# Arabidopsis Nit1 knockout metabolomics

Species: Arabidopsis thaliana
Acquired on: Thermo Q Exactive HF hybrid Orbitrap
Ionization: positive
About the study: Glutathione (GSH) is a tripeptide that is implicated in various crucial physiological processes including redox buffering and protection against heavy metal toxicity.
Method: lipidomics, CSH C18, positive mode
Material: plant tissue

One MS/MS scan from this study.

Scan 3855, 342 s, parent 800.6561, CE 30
79.0542 5 C6H7+
81.0701 30 C6H9+
86.0964 4 C5H12N+
91.0541 6 C7H7+
93.0700 12 C7H9+
95.0857 28 C7H11+
105.0702 7 C8H9+
107.0855 12 C8H11+
109.1013 15 C8H13+
119.0857 6 C9H11+
121.1014 14 C9H13+
123.0803 5 C8H11O+
123.1172 8 C9H15+
133.1014 6 C10H13+
135.1172 8 C10H15+
145.1008 4
147.1179 6 C11H15+
149.1327 9 C11H17+
151.0756 100 C9H11O2+
159.1166 5 C12H15+
161.1323 7 C12H17+
163.1483 4 C12H19+
175.1480 5 C13H19+
184.0737 56 C5H15NO4P+
191.1064 10 C12H15O2+
205.1222 4
341.3044 4
342.3101 5
Which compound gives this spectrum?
Level 3: PC O-38:2 | C46H90NO7P | [M+H]+. Only the total of carbons and double bonds is known.
